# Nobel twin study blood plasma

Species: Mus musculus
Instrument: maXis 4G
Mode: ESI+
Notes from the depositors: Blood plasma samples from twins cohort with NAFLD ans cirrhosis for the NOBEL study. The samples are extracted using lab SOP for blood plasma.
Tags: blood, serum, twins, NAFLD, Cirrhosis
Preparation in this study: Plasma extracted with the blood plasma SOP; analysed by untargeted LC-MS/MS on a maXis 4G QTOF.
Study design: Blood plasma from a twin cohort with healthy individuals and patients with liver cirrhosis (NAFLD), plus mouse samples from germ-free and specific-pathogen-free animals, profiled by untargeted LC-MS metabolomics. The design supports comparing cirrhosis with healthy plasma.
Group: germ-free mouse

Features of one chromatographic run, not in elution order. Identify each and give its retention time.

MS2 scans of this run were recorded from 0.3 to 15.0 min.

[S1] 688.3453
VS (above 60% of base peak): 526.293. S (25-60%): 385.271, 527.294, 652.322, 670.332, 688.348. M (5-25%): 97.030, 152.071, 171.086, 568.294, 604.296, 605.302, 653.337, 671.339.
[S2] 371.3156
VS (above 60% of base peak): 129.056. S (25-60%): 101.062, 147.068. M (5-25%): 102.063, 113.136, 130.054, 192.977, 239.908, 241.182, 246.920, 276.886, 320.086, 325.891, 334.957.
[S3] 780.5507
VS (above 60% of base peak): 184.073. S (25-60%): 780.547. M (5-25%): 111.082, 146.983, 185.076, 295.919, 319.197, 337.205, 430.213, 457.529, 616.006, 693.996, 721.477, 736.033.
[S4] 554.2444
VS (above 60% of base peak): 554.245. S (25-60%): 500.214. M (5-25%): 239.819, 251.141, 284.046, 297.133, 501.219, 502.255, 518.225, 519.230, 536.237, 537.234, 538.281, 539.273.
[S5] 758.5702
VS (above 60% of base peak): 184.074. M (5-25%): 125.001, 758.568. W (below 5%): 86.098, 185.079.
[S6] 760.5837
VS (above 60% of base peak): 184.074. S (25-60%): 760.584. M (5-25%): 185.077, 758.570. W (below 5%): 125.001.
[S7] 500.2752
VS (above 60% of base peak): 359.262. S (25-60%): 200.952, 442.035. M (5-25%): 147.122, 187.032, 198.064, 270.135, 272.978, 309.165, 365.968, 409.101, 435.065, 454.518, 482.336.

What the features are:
S1 (688.3453): Formula C34H44F3N7O5 ([M+H]+), rings plus double bonds: 15. No structure assigned. Elutes at 7.9 min.
Assigned peaks: 171.086 C4H10F3N4+; 526.293 C28H35F3N7+; 604.296 C33H38F2N6O3+•; 652.322 C34H41F3N7O3+; 653.337 C34H42F3N7O3+•; 670.332 C34H43F3N7O4+; 688.348 C34H45F3N7O5+ (precursor)
S2 (371.3156): Composition C22H43O4+; not identified further. Elutes at 2.8 min.
Assigned peaks: 129.056 C6H9O3+; 241.182 C14H25O3+
S3 (780.5507): Composition C42H80NNaO8P+; not identified further. Likely class: Glycerophospholipids. This ion alone may not settle the call. Elutes at 9.8 min.
Assigned peaks: 146.983 C2H5NaO4P+; 319.197 C22H25NO+•; 780.547 C42H80NNaO8P+ (precursor)
S4 (554.2444): Formula C30H33F2N3O5 ([M+H]+), rings plus double bonds: 15. No structure assigned. Elutes at 5.8 min.
Assigned peaks: 519.230 C30H32FN2O5+; 536.237 C30H32F2N3O4+; 554.245 C30H34F2N3O5+ (precursor)
S5 (758.5702): [M+H]+ of PC 34:2, C42H80NO8P. Elutes at 9.8 min.
Assigned peaks: 125.001 C2H6O4P+; 184.074 C5H15NO4P+; 758.568 C42H81NO8P+ (precursor)
S6 (760.5837): Ion C42H83NO8P+, likely [M+H]+ of C42H82NO8P; structure open. Likely class: Glycerophospholipids. Elutes at 10.1 min.
Assigned peaks: 125.001 C2H6O4P+; 184.074 C5H15NO4P+; 760.584 C42H83NO8P+ (precursor)
S7 (500.2752): [M+H]+ of LPE 20:5, C25H42NO7P (rule-based lipid annotation). Elutes at 7.7 min.
Assigned peaks: 359.262 C23H35O3+
